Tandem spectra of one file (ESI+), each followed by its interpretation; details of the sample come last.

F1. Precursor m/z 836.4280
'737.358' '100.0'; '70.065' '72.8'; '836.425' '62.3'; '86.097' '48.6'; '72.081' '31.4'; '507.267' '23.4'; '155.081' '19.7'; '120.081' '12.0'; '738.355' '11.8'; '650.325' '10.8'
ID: Ion C39H59N9NaO10+, likely [M+Na]+ of C39H59N9O10; structure open. Class: Polypeptides. Another ion of the same compound would help confirm this. (p = 0.90). Retention time: 3.9 min.

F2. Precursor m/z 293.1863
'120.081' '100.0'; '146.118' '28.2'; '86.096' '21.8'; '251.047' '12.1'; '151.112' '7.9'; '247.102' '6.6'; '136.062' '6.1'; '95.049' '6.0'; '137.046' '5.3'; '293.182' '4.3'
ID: Ion C16H25N2O3+, likely [M+H]+ of C16H24N2O3; structure open. Class: Carboxylic acids and derivatives. (p = 0.94). Retention time: 3.9 min.
Possible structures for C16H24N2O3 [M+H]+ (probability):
  COC(=O)C(CC(C)C)NC(=O)C(N)Cc1ccccc1 (0.46)
  COC(=O)C(Cc1ccccc1)NC(=O)C(N)CC(C)C (0.07)
  CCC(C)C(NC(=O)C(N)Cc1ccccc1)C(=O)OC (in silico) (0.03)
  not listed (0.44)

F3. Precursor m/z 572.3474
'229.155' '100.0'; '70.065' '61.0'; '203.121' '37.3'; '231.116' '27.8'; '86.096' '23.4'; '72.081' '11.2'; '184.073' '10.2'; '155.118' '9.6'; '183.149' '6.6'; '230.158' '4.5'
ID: Ion C27H50N5O6S+, likely [M+H]+ of C27H49N5O6S; structure open. (p = 0.97). Retention time: 3.9 min.

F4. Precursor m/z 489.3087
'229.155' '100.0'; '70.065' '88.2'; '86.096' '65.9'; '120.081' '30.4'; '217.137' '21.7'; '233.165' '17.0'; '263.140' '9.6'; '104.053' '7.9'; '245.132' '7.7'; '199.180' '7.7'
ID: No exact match. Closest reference: diprotin A, CCC(C)C(N)C(=O)N1CCCC1C(=O)NC(C(=O)O)C(C)CC ([M+H]+ 342.2387), shifted by +147.0684 (+C9H9NO). (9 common, 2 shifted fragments) So [M+H]+ of C26H40N4O5. The scaffold is a hypothesis. Retention time: 3.9 min.

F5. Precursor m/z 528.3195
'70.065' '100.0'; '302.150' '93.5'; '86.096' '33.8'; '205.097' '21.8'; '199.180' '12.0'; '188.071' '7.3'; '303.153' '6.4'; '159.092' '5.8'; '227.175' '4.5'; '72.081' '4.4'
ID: Ion C28H42N5O5+, likely [M+H]+ of C28H41N5O5; structure open. (p = 0.99). Retention time: 3.9 min.
Possible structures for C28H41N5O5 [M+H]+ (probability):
  CCC(C)C(NC(=O)C(N)CC(C)C)C(=O)N1CCCC1C(=O)NC(Cc1c[nH]c2ccccc12)C(=O)O (in silico) (0.07)
  CCC(C)C(N)C(=O)NC(C(=O)N1CCCC1C(=O)NC(Cc1c[nH]c2ccccc12)C(=O)O)C(C)CC (in silico) (0.04)
  not listed (0.89)

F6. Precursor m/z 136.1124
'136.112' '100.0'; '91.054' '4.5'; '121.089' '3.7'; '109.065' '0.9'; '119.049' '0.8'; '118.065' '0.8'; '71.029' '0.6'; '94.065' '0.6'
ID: Assigned ions: 94.065 C6H8N+, 91.054 C7H7+. Ion formula C9H14N+; adduct and structure open. (p = 1.00). Retention time: 3.9 min.

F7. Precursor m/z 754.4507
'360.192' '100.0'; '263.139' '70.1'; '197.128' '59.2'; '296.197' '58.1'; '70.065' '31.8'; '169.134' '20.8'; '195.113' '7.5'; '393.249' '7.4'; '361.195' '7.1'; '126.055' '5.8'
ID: Ion formula C39H60N7O8+; adduct and structure open. Class: Polypeptides. (p = 0.92). Retention time: 3.9 min.

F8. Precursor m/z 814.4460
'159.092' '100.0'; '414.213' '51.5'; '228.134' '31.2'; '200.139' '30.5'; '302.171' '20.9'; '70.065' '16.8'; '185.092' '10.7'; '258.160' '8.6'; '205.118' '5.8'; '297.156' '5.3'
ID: Ion C39H60N9O10+, likely [M+H]+ of C39H59N9O10; structure open. Class: Polypeptides. (p = 0.97). Retention time: 3.9 min.
Possible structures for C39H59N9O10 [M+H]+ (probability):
  CC(C)CC(NC(=O)C(N)CC(N)=O)C(=O)NC(Cc1c[nH]c2ccccc12)C(=O)NC(C(=O)N1CCCC1C(=O)NC(CO)C(=O)NC(C(=O)O)C(C)C)C(C)C (in silico) (0.11)
  not listed (0.89)

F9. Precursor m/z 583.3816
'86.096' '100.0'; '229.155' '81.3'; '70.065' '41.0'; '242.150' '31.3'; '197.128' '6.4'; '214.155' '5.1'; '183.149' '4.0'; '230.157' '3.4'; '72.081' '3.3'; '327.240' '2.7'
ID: Ion formula C28H51N6O7+; adduct and structure open. Class: Polypeptides. (p = 0.99). Retention time: 4.0 min.

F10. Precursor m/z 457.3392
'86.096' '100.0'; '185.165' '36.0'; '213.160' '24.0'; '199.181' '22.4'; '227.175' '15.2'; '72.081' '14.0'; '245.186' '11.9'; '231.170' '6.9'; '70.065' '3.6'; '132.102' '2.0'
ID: Ion formula C23H45N4O5+; adduct and structure open. (p = 1.00). Retention time: 3.8 min.

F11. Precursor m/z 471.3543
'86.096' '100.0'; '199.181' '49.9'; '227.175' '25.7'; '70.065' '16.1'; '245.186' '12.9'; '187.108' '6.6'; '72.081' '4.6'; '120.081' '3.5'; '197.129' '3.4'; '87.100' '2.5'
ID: Ion formula C24H47N4O5+; adduct and structure open. (p = 1.00). Retention time: 4.0 min.

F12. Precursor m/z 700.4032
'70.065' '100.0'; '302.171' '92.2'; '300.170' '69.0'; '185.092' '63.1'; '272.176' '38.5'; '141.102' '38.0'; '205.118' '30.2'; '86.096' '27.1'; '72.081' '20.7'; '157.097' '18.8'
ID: Fragment formulas: 302.171 C13H24N3O5+, 300.170 C17H22N3O2+, 185.092 C8H13N2O3+, 70.065 C4H8N+. Ion C35H54N7O8+, likely [M+H]+ of C35H53N7O8; structure open. Class: Polypeptides. (p = 0.99). Retention time: 3.9 min.

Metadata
Species named by the depositors: Mammalia
Acquired on: Q Exactive
Material: in vitro digested food
Extract: 50% methanol
Method: LC-MS/MS, Q Exactive, DDA
Study: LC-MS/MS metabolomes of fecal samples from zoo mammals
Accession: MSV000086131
